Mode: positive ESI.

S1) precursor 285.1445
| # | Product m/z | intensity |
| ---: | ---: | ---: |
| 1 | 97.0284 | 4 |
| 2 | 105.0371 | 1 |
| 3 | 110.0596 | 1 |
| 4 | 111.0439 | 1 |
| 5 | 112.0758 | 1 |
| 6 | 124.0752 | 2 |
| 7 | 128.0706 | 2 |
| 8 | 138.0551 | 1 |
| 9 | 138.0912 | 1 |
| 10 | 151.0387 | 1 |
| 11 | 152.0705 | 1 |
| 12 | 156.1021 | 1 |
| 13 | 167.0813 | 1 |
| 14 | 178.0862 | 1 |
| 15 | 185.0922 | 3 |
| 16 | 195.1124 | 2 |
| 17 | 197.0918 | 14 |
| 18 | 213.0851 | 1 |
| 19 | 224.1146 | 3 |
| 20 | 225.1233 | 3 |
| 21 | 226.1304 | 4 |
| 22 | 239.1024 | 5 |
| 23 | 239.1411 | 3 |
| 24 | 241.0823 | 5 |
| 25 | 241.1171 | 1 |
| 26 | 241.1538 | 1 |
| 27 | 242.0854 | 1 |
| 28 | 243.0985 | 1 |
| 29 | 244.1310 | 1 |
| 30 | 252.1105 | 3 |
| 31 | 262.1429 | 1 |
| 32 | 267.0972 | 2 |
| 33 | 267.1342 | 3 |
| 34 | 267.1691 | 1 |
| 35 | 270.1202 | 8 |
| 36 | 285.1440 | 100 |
[M+H]+ of C13H20N2O5. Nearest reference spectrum Palythene, N(CC(=O)O)=C1CC(O)(CO)CC(NC=CC)=C1OC; the fit is partial, so an isomer is as likely. Could also be CCC=NC1=C(OC)C(=NCC(=O)O)CC(O)(CO)C1. Class: Carboxylic acids and derivatives. Retention 55 s.
Peak formulas, by exact mass: 285.1440 precursor; 270.1202 C12H18N2O5+•; 267.1342 C13H19N2O4+; 241.0823 C10H13N2O5+; 239.1024 C11H15N2O4+; 226.1304 C11H18N2O3+•; 224.1146 C11H16N2O3+•; 197.0918 C9H13N2O3+; 195.1124 C10H15N2O2+; 178.0862 C10H12NO2+; 138.0551 C7H8NO2+

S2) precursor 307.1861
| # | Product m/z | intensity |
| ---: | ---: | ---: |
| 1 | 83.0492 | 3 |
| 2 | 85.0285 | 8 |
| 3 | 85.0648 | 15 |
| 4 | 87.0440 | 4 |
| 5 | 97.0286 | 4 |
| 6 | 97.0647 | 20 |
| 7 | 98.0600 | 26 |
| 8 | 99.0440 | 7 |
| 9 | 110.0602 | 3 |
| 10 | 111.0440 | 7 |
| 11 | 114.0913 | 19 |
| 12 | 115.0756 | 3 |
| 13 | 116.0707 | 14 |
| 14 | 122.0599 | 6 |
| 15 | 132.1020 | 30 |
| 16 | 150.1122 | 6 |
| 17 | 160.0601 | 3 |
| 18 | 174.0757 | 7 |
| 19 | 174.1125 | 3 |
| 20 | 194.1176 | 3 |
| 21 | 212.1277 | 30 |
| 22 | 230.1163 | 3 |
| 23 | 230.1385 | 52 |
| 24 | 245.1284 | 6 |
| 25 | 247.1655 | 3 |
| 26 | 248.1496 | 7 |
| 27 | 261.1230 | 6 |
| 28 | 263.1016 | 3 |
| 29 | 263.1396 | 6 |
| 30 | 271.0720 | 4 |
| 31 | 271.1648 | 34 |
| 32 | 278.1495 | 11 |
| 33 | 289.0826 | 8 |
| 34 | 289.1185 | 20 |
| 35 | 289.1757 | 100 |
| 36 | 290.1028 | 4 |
C13H27N2O6+; most likely C13H26N2O6 as [M+H]+. No structure assigned. (p = 0.74). Retention 56 s.
Peak formulas, by exact mass: 289.1757 C13H25N2O5+; 271.1648 C13H23N2O4+; 248.1496 C11H22NO5+; 230.1385 C11H20NO4+; 212.1277 C11H18NO3+; 174.0757 C7H12NO4+; 150.1122 C6H16NO3+; 132.1020 C6H14NO2+; 122.0599 C7H8NO+; 116.0707 C5H10NO2+; 114.0913 C6H12NO+; 111.0440 C6H7O2+; 99.0440 C5H7O2+; 98.0600 C5H8NO+; 97.0647 C6H9O+; 85.0648 C5H9O+; 85.0285 C4H5O2+

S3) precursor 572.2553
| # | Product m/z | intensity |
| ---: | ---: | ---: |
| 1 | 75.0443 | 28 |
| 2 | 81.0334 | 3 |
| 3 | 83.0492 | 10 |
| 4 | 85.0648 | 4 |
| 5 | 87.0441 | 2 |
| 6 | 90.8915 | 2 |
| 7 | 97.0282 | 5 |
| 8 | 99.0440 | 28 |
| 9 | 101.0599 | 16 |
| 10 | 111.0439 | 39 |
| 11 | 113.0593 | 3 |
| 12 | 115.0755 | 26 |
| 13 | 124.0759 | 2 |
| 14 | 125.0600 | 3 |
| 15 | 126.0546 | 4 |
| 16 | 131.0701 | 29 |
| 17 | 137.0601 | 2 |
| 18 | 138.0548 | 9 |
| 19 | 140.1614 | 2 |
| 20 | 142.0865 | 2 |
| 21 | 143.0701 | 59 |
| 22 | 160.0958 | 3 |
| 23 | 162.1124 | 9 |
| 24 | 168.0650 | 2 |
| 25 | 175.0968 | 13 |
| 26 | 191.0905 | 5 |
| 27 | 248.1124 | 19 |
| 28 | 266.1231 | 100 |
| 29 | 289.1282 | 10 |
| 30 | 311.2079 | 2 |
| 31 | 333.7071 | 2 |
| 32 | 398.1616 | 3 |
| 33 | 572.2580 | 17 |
Tentative composition C23H42NO15+. (p = 0.67). Retention 58 s.
Peak formulas, by exact mass: 572.2580 precursor; 289.1282 C13H21O7+; 266.1231 C10H20NO7+; 248.1124 C10H18NO6+; 191.0905 C8H15O5+; 175.0968 C8H15O4+; 162.1124 C7H16NO3+; 143.0701 C7H11O3+; 138.0548 C7H8NO2+; 131.0701 C6H11O3+; 126.0546 C6H8NO2+; 115.0755 C6H11O2+; 111.0439 C6H7O2+; 101.0599 C5H9O2+; 99.0440 C5H7O2+; 97.0282 C5H5O2+; 85.0648 C5H9O+; 83.0492 C5H7O+; 75.0443 C3H7O2+

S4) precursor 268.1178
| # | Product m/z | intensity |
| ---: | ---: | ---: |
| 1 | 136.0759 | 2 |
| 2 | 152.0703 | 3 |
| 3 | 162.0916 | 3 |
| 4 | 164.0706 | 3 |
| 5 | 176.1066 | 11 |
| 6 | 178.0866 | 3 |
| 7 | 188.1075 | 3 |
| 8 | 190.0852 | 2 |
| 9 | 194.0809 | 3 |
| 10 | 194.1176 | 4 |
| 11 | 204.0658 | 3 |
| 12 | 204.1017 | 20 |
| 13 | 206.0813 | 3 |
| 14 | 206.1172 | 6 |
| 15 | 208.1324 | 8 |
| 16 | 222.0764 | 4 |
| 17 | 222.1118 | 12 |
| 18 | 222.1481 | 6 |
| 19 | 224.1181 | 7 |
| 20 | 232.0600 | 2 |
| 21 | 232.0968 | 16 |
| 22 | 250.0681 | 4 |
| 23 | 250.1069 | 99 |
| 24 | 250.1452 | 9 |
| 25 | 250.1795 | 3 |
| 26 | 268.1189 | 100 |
C13H18NO5+; most likely C13H17NO5 as [M+H]+. No structure assigned. (p = 0.95). Retention 111 s.
Peak formulas, by exact mass: 268.1189 precursor; 250.1069 C13H16NO4+; 232.0968 C13H14NO3+; 222.1118 C12H16NO3+; 206.1172 C12H16NO2+; 204.1017 C12H14NO2+; 176.1066 C11H14NO+

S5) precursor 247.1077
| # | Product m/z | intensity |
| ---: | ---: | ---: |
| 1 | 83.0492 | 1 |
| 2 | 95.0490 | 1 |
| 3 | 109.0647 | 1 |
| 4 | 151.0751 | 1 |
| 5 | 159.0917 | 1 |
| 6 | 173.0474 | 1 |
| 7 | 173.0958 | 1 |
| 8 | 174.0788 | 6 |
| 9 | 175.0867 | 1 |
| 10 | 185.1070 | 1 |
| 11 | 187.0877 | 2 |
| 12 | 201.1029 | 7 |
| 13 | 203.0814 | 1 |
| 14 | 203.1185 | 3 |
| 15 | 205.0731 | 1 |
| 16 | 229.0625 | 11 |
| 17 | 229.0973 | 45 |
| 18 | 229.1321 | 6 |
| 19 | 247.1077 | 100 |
Composition C13H15N2O3+; not identified further. (p = 1.00). Retention 144 s.
Peak formulas, by exact mass: 247.1077 precursor; 229.0973 C13H13N2O2+; 203.1185 C12H15N2O+; 201.1029 C12H13N2O+; 174.0788 C10H10N2O+•

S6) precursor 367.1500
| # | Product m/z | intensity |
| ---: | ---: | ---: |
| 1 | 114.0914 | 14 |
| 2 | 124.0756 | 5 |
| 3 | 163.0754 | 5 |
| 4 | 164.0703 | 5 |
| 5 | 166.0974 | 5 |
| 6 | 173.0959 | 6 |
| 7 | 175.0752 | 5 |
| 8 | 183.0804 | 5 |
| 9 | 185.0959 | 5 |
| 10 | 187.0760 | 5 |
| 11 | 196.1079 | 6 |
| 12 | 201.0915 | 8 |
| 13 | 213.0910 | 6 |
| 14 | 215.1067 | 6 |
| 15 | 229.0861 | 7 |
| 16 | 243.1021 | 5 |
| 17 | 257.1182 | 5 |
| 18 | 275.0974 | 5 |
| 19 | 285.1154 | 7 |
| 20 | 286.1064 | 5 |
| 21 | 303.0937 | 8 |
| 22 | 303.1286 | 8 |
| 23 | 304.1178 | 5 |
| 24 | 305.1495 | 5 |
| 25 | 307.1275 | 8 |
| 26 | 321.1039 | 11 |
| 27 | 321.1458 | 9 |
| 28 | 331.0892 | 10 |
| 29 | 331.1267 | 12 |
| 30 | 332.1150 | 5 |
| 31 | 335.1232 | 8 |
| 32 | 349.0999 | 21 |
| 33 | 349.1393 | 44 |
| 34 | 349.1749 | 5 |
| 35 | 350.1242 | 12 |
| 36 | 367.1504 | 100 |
Composition C17H23N2O7+; not identified further. This ion alone may not settle the call. (p = 0.90). Retention 155 s.
Peak formulas, by exact mass: 367.1504 precursor; 350.1242 C17H20NO7+; 349.1393 C17H21N2O6+; 335.1232 C16H19N2O6+; 305.1495 C16H21N2O4+; 304.1178 C16H18NO5+; 286.1064 C16H16NO4+; 243.1021 C15H15O3+; 229.0861 C14H13O3+; 215.1067 C14H15O2+; 213.0910 C14H13O2+; 201.0915 C13H13O2+; 187.0760 C12H11O2+; 185.0959 C13H13O+; 183.0804 C13H11O+; 175.0752 C11H11O2+; 173.0959 C12H13O+; 164.0703 C9H10NO2+; 163.0754 C10H11O2+; 124.0756 C7H10NO+; 114.0914 C6H12NO+

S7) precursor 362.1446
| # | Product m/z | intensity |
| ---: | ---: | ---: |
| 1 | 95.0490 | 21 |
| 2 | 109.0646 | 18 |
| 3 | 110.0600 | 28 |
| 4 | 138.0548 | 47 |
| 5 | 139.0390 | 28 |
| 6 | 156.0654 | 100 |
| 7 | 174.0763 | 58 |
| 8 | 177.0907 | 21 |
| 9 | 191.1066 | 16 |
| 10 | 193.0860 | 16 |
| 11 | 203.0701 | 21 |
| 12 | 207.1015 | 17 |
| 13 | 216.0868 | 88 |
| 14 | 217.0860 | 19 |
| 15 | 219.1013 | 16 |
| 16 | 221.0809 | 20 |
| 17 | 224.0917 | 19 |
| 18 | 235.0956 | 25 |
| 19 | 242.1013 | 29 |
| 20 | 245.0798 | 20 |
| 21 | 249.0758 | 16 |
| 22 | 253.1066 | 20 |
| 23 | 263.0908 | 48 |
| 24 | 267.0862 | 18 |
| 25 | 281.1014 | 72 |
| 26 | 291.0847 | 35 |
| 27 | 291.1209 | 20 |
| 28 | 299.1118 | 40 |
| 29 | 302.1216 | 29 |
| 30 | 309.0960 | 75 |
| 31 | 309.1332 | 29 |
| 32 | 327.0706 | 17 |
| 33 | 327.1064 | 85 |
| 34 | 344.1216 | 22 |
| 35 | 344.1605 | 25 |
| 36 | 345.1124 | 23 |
Composition C15H24NO9+; not identified further. (p = 0.97). Retention 163 s.
Peak formulas, by exact mass: 327.1064 C15H19O8+; 309.0960 C15H17O7+; 299.1118 C14H19O7+; 281.1014 C14H17O6+; 267.0862 C13H15O6+; 263.0908 C14H15O5+; 253.1066 C13H17O5+; 249.0758 C13H13O5+; 245.0798 C14H13O4+; 242.1013 C11H16NO5+; 235.0956 C13H15O4+; 224.0917 C11H14NO4+; 221.0809 C12H13O4+; 219.1013 C13H15O3+; 217.0860 C13H13O3+; 216.0868 C9H14NO5+; 207.1015 C12H15O3+; 203.0701 C12H11O3+; 193.0860 C11H13O3+; 191.1066 C12H15O2+; 177.0907 C11H13O2+; 174.0763 C7H12NO4+; 156.0654 C7H10NO3+; 139.0390 C7H7O3+; 138.0548 C7H8NO2+; 110.0600 C6H8NO+; 109.0646 C7H9O+; 95.0490 C6H7O+

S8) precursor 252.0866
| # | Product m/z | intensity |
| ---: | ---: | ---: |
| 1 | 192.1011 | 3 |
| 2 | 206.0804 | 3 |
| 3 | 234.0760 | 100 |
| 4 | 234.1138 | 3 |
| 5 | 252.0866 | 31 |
Composition C12H14NO5+; not identified further. (p = 1.00). Retention 248 s.
Peak formulas, by exact mass: 252.0866 precursor; 234.0760 C12H12NO4+

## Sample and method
Source given for the study: environmental samples
Acquired on: Q Exactive
Study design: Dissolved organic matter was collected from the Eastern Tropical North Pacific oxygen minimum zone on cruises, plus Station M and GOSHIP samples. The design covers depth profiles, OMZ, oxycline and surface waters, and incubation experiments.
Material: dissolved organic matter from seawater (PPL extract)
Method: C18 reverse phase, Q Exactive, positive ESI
Extract: solid phase extraction (PPL), methanol
Study: Lab ETNP 2017 and 2018
